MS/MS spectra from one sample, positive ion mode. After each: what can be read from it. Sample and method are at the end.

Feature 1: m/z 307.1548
117.0700	7	C9H9+
131.0859	28	C10H11+
135.0444	12	C8H7O2+
143.0846	11
145.0650	67	C10H9O+
145.1013	20	C11H13+
146.0683	8
147.0446	7	C9H7O2+
149.0602	10	C9H9O2+
157.1008	8	C12H13+
159.0809	24	C11H11O+
159.1172	34	C12H15+
168.0933	7
173.0600	39	C11H9O2+
173.0964	14	C12H13O+
173.1333	30	C13H17+
183.1172	28	C14H15+
187.0759	15	C12H11O2+
187.1126	15	C13H15O+
189.0925	14
201.0915	11	C13H13O2+
201.1278	76	C14H17O+
202.1305	11
211.1129	13	C15H15O+ loss of C2H8O4
229.1233	100	C15H17O2+ loss of C2H6O3
230.1255	13
275.1285	55	C16H19O4+ loss of CH4O
276.1324	8
Likely formula C17H22O5 ([M+H]+, ion C17H23O5+). RT = 226 s.
Candidates for C17H22O5 [M+H]+, with the chance of each: 30% C=C1CCC(OC(C)=O)C2(C)CC3(O)OC(=O)C(C)=C3CC12; 5% COC1OC(=O)C=C2C1=CCC1C(C)(C(=O)O)CCCC21C (in silico); 5% COC(=O)C1(C)CCCC2(C)C3=CC(=O)OCC34OC4CC12; 60% none of these

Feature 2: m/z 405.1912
77.0395	10	C6H5+
91.0548	25	C7H7+
93.0700	64	C7H9+
95.0483	12
97.0659	11	C6H9O+
103.0539	23	C8H7+
105.0363	11
121.0646	100	C8H9O+
122.0678	15
123.0783	15
131.0859	18	C10H11+
133.0283	23	C8H5O2+
143.0855	15	C11H11+
145.1027	13
147.0427	26
161.0242	15	C9H5O3+
161.0601	14	C10H9O2+
163.0394	35	C9H7O3+
165.0725	10
179.0807	11
181.0486	15
187.0426	11
187.0765	14	C12H11O2+
187.1504	12
199.0784	19
227.1036	10
237.0864	13
351.1593	24	C22H23O4+ loss of 3 H2O
The ion is C22H29O7+. RT = 234 s

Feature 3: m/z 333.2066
95.0858	20	C7H11+
105.0703	19	C8H9+
107.0861	14	C8H11+
109.1015	59	C8H13+
119.0855	22	C9H11+
131.0854	15	C10H11+
133.1012	37	C10H13+
135.1169	11	C10H15+
145.1016	27	C11H13+
147.1171	74	C11H15+
149.1324	16	C11H17+
157.1016	13	C12H13+
159.1168	34	C12H15+
171.1170	27	C13H15+
173.1330	21	C13H17+
185.1329	39	C14H17+
187.1487	19	C14H19+
193.1230	18	C12H17O2+
199.1485	19	C15H19+
213.1642	12	C16H21+
227.1794	15	C17H23+
231.1394	11	C15H19O2+
241.1962	86	C18H25+ loss of C2H4O4
242.1985	18
251.1811	15
269.1905	40	C19H25O+ loss of CH2O2 + H2O
287.2015	100	C19H27O2+ loss of CH2O2
288.2065	18
Likely formula C20H28O4 ([M+H]+, ion C20H29O4+). RT = 220 s.
Candidates for C20H28O4 [M+H]+, with the chance of each: 11% pinusolidic acid, C=C1CCC2C(C)(C(=O)O)CCCC2(C)C1CCC1=CCOC1=O; 89% none of these

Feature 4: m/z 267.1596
81.0699	7	C6H9+
93.0703	7	C7H9+
105.0701	19	C8H9+
107.0854	11	C8H11+
109.0652	7	C7H9O+
109.1011	44	C8H13+
117.0704	10	C9H9+
119.0856	23	C9H11+
121.0645	10	C8H9O+
123.0807	8	C8H11O+
131.0858	36	C10H11+
133.1011	15	C10H13+
135.0821	9
139.0752	13	C8H11O2+
143.0855	11	C11H11+
144.0937	16	C11H12+•
145.1015	24	C11H13+
157.1022	13	C12H13+
158.1092	10	C12H14+•
159.1174	100	C12H15+
160.1211	23
161.1323	6	C12H17+
173.1331	50	C13H17+ loss of C2H6O4
174.1355	10
175.1472	7
191.1437	9	C13H19O+ loss of C2H4O3
219.1382	13	C14H19O2+ loss of CH4O2
221.1539	12	C14H21O2+ loss of CH2O2
Likely formula C15H22O4 ([M+H]+, ion C15H23O4+). RT = 208 s

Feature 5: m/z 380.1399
91.0546	64	C7H7+ benzyl/tropylium
92.0581	5
132.0810	100	C9H10N+
133.0844	11
249.0656	2	C15H9N2O2+
307.1242	3	C22H15N2+ loss of C2H3NO2
323.1179	4	C22H15N2O+ loss of C2H3NO
380.1404	40	C24H18N3O2+ (precursor)
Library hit: Benzomalvin B; C24H17N3O2; [M+H]+; CN1C(=O)c2ccccc2-n2c(nc3ccccc3c2=O)C1=Cc1ccccc1. Class: Organoheterocyclic compounds / Pyrimidodiazepines. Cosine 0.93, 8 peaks. RT = 252 s

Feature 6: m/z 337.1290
105.0704	7	C8H9+
119.0855	5	C9H11+
131.0863	5	C10H11+
133.1010	8	C10H13+
142.0771	8
143.0857	8	C11H11+
145.1011	8	C11H13+
147.0437	5	C9H7O2+
147.1174	6	C11H15+
157.1012	24	C12H13+
159.1165	12	C12H15+
161.0596	6	C10H9O2+
161.0967	24	C11H13O+
175.1117	15	C12H15O+
185.0963	21	C13H13O+
187.1133	6
189.0559	5	C11H9O3+
189.0916	61	C12H13O2+
190.0951	8
203.1070	17	C13H15O2+
213.0920	22	C14H13O2+
215.1069	7	C14H15O2+
216.0786	26	C13H12O3+•
217.1221	6	C14H17O2+
219.1392	5	C14H19O2+
231.1022	100	C14H15O3+
232.1058	13
245.1193	7
Likely formula C17H20O7 ([M+H]+, ion C17H21O7+). RT = 213 s

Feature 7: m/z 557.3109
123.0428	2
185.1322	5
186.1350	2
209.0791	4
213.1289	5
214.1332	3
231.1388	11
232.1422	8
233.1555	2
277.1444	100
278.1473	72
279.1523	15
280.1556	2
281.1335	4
No annotation. RT = 221 s

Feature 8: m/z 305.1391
105.0698	17	C8H9+
131.0861	14	C10H11+
133.0649	13	C9H9O+
143.0859	67	C11H11+
145.1013	15	C11H13+
149.0596	24	C9H9O2+
156.0936	35	C12H12+•
157.1011	30	C12H13+
159.1181	13	C12H15+
161.0602	33	C10H9O2+
161.0961	12	C11H13O+
161.1329	16	C12H17+
163.0395	100	C9H7O3+
171.0803	12	C12H11O+
171.1175	98	C13H15+
175.0766	17	C11H11O2+
175.1129	18	C12H15O+
177.0551	27	C10H9O3+
181.1015	22	C14H13+
189.0920	14	C12H13O2+
189.1280	44	C13H17O+
199.0756	12	C13H11O2+
199.1119	82	C14H15O+
200.1149	13
203.1075	39	C13H15O2+
217.1228	82	C14H17O2+ loss of C3H4O3
227.1073	71	C15H15O2+ loss of C2H6O3
245.1179	73	C15H17O3+ loss of C2H4O2
The ion is C17H21O5+. RT = 227 s

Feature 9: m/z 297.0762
107.0494	8	C7H7O+
119.0501	2	C8H7O+
121.0286	12	C7H5O2+
131.0505	4
133.0297	4	C8H5O2+
135.0445	7	C8H7O2+
145.1008	2
146.0241	14
147.0440	16	C9H7O2+ coumaroyl acylium
152.0614	3
161.0237	2	C9H5O3+
163.0397	3	C9H7O3+
167.0862	4	C13H11+
175.0385	5	C10H7O3+
177.0691	6
195.0804	7	C14H11O+
205.0649	5	C15H9O+ loss of C2H4O4
207.0831	2
223.0759	100	C15H11O2+ loss of C2H2O3
224.0793	18
233.0614	7
234.0678	3
251.0709	15	C16H11O3+ loss of CH2O2
252.0773	3
279.0654	9	C17H11O4+ loss of H2O
297.0764	17	C17H13O5+ (precursor)
C17H12O5, [M+H]+, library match (level 2). SMILES O=C1OC(=Cc2ccc(O)cc2)C(=O)C1c1ccc(O)cc1. RT = 211 s

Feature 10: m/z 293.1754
79.0548	13	C6H7+
93.0719	8
95.0858	9	C7H11+
105.0701	19	C8H9+
107.0860	12	C8H11+
117.0695	7	C9H9+
119.0855	29	C9H11+
121.0288	13	C7H5O2+
131.0854	29	C10H11+
133.1015	22	C10H13+
143.0855	10	C11H11+
145.1014	37	C11H13+
146.0247	10
147.0442	17	C9H7O2+
147.1180	7	C11H15+
158.1083	7
159.0810	7	C11H11O+
159.1180	23	C12H15+
171.1164	15	C13H15+
173.1325	100	C13H17+
174.1362	16
187.1490	62	C14H19+
188.1527	11
197.1335	17	C15H17+ loss of C2H8O4
215.1433	17	C15H19O+ loss of C2H6O3
223.0764	66
247.1701	17	C16H23O2+ loss of CH2O2
251.0697	9
Likely formula C17H24O4 ([M+H]+, ion C17H25O4+). RT = 213 s.
Candidates for C17H24O4 [M+H]+, with the chance of each: 18% COC(=O)C1(C)CCCC2(C)C3=C(CCC12)COC(=O)C3; 9% COC(=O)CC1C(C)=CC2OC(=O)C3(C)CCCC1(C)C23; 5% C=C1C=CC2C(C)(C(=O)O)CCCC2(C)C1CC(=O)OC; 68% none of these

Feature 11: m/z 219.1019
91.0554	5	C7H7+
130.0674	5
162.1265	5
165.0559	5	C9H9O3+ loss of C4H6
175.0766	50	C11H11O2+ loss of C2H4O
176.0819	52
177.0831	12
189.0535	11
204.0789	59	C12H12O3+•
205.0832	13
219.1014	100	C13H15O3+ (precursor)
The ion is C13H15O3+. Another ion of the same compound would help confirm this. RT = 251 s

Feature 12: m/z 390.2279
114.0914	11	C6H12NO+
117.0706	11	C9H9+
118.0869	6	C5H12NO2+
129.0696	7	C10H9+
131.0497	14	C9H7O+
131.0856	100	C10H11+
132.0886	10
133.0287	94	C8H5O2+
134.0322	8
143.0501	9	C10H7O+
143.0868	8	C11H11+
145.1018	43	C11H13+
147.0432	6
149.0604	18	C9H9O2+
157.1016	6	C12H13+
159.0804	11	C11H11O+
161.0601	39	C10H9O2+
163.0767	6	C10H11O2+
171.0813	11	C12H11O+
175.0750	13	C11H11O2+
185.1330	8	C14H17+
187.1482	6	C14H19+
189.0907	10	C12H13O2+
195.1176	9	C15H15+
203.1439	7	C14H19O+
213.1274	14	C15H17O+
231.1387	56	C15H19O2+
232.1431	9
The ion is C22H32NO5+. Class: Naphthofurans. RT = 245 s

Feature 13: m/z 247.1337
79.0547	8	C6H7+
91.0555	18
93.0689	10
105.0696	28	C8H9+
107.0855	19	C8H11+
109.0650	9	C7H9O+
109.1010	27	C8H13+
117.0698	17	C9H9+
119.0855	23	C9H11+
121.0658	9	C8H9O+
121.1012	12	C9H13+
123.0810	9	C8H11O+
129.0696	14	C10H9+
130.0769	7
131.0863	48	C10H11+
133.1025	19
135.0810	11	C9H11O+
143.0863	19	C11H11+
144.0932	36	C11H12+•
145.1010	26	C11H13+
147.1165	8	C11H15+
156.0926	7
157.1017	13	C12H13+ loss of C3H6O3
158.1086	15	C12H14+•
159.1176	100	C12H15+ loss of C3H4O3
160.1230	16
173.1331	61	C13H17+ loss of C2H2O3
191.1442	8	C13H19O+ loss of C2O2
The ion is C15H19O3+. RT = 207 s

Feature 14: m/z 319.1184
105.0704	17	C8H9+
119.0851	16	C9H11+
131.0853	27	C10H11+
133.0647	12	C9H9O+
133.1023	22	C10H13+
143.0868	15	C11H11+
145.1019	43	C11H13+
147.1161	16
157.1004	16
159.0811	22	C11H11O+
159.1169	87	C12H15+
161.0963	19	C11H13O+
165.0545	24	C9H9O3+
169.1018	24	C13H13+
173.0959	22	C12H13O+
173.1333	69	C13H17+
179.0729	12
187.1122	100	C13H15O+
189.0919	17	C12H13O2+
197.0968	27	C14H13O+
215.1072	75	C14H15O2+
216.0784	17	C13H12O3+•
216.1113	13
219.1398	28
233.1181	34	C14H17O3+ loss of C3H2O3
243.1022	34	C15H15O3+ loss of C2H4O3
247.1340	46	C15H19O3+ loss of C2O3
261.1133	29	C15H17O4+ loss of C2H2O2
Likely formula C17H18O6 ([M+H]+, ion C17H19O6+). RT = 214 s

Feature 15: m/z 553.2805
185.1329	4	C14H17+
213.1281	5	C15H17O+
231.1389	11	C15H19O2+
277.1444	100	C16H21O4+
278.1479	18
279.1504	2
The ion is C32H41O8+. RT = 222 s

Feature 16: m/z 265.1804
83.0496	7	C5H7O+
93.0701	8	C7H9+
95.0866	11	C7H11+
105.0699	7	C8H9+
107.0861	20	C8H11+
109.1012	6	C8H13+
119.0854	9	C9H11+
121.1011	55	C9H13+
123.0808	9	C8H11O+
131.0855	5	C10H11+
133.1008	4
135.0804	13	C9H11O+
135.1163	12	C10H15+
137.0964	10	C9H13O+
145.1022	17	C11H13+
147.1171	9	C11H15+
149.0976	15
159.1171	6	C12H15+
163.1119	25	C11H15O+
163.1477	10	C12H19+
175.1113	5	C12H15O+ loss of C4H10O2
177.0909	5	C11H13O2+ loss of C5H12O
177.1649	7	C13H21+ loss of C3H4O3
187.1475	16
190.1344	5
205.1595	100	C14H21O+ loss of C2H4O2
206.1623	12
247.1706	4	C16H23O2+ loss of H2O
The ion is C16H25O3+. RT = 235 s

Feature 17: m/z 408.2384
95.0870	9
114.0915	16	C6H12NO+
117.0728	9
118.0866	16	C5H12NO2+
121.1004	11
123.0786	14
125.0592	13
131.0467	8
131.0853	93	C10H11+
132.0902	15
133.0285	100	C8H5O2+
143.0497	11	C10H7O+
143.0884	9
145.1016	43	C11H13+
149.0580	19
159.0823	8
161.0596	46	C10H9O2+
163.0734	13
171.0811	15	C12H11O+
175.0781	10
180.0932	9
185.1328	17	C14H17+
189.0889	22
195.1168	13	C15H15+
209.0776	11
213.1242	22
231.1389	60	C15H19O2+
232.1446	11
C22H33NO6, [M+H]+: Berkedrimane B or an isomer (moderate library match). CC(=O)NC(C(=O)OC1CCC(C)(C)C2CC=C3C(=O)OCC3(O)C12C)C(C)C. (Organoheterocyclic compounds > Naphthofurans). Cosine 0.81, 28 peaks. RT = 247 s

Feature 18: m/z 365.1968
91.0535	19	C7H7+
93.0691	38	C7H9+
95.0861	46	C7H11+
105.0704	66	C8H9+
107.0859	36	C8H11+
109.0646	19	C7H9O+
119.0857	42	C9H11+
121.0650	48	C8H9O+
121.1002	24
123.0808	19	C8H11O+
131.0867	45	C10H11+
133.0646	19	C9H9O+
133.1018	31	C10H13+
135.1168	34	C10H15+
143.0849	26	C11H11+
145.1011	75	C11H13+
147.0797	27
147.1179	34	C11H15+
157.1015	34	C12H13+
159.1158	40
171.1181	22	C13H15+
173.1315	19
175.1491	21	C13H19+
185.1323	27	C14H17+
187.1490	24	C14H19+
347.1862	100	C20H27O5+ loss of H2O
348.1899	28
365.1947	26	C20H29O6+ (precursor)
The ion is C20H29O6+. RT = 206 s

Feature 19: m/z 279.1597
79.0556	16
81.0704	11	C6H9+
91.0544	13	C7H7+
93.0709	12	C7H9+
95.0864	13	C7H11+
105.0699	21	C8H9+
107.0856	14	C8H11+
119.0859	30	C9H11+
125.0597	34	C7H9O2+
131.0858	38	C10H11+
133.1011	28	C10H13+
135.0808	10	C9H11O+
137.0599	12	C8H9O2+
143.0855	12	C11H11+
145.1018	26	C11H13+
153.0913	11	C9H13O2+
158.1089	11	C12H14+•
159.1170	35	C12H15+
163.0745	10
171.1179	10	C13H15+
173.1329	100	C13H17+
174.1355	13
175.1488	12	C13H19+
177.0906	23	C11H13O2+
187.1491	58	C14H19+ loss of C2H4O4
188.1533	12
215.1436	16	C15H19O+ loss of CH2O2 + H2O
233.1545	21	C15H21O2+ loss of CH2O2
Likely formula C16H22O4 ([M+H]+, ion C16H23O4+). RT = 230 s

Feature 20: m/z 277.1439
105.0704	17	C8H9+
119.0848	19	C9H11+
131.0861	26	C10H11+
142.0778	14	C11H10+•
143.0861	40	C11H11+
145.0647	26	C10H9O+
145.1010	42	C11H13+
155.0857	14	C12H11+
156.0927	17
157.1012	52	C12H13+
159.0811	13	C11H11O+
159.1171	22	C12H15+
170.1092	18	C13H14+•
171.0810	14	C12H11O+
171.1163	43	C13H15+
173.0964	15	C12H13O+
173.1331	24	C13H17+
175.0764	16	C11H11O2+
185.1328	100	C14H17+ loss of C2H4O4
186.1360	17
187.1480	20	C14H19+ loss of C2H2O4
201.1280	15	C14H17O+ loss of C2H4O3
211.1113	25	C15H15O+ loss of CH6O3
213.1276	56	C15H17O+ loss of CH2O2 + H2O
229.1229	19	C15H17O2+ loss of CH4O2
231.1383	54	C15H19O2+ loss of CH2O2
275.1288	27
277.1446	41	C16H21O4+ (precursor)
The ion is C16H21O4+. RT = 224 s

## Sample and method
Sample origin: Paecilomyces inflatus
Instrument: impact HD
Preparation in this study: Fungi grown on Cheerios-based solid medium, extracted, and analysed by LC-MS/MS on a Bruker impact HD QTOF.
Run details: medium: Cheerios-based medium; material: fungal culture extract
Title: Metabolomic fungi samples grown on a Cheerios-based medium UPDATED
Keywords: Metabolomic, fungi, Microbes, Cheerios
Accession: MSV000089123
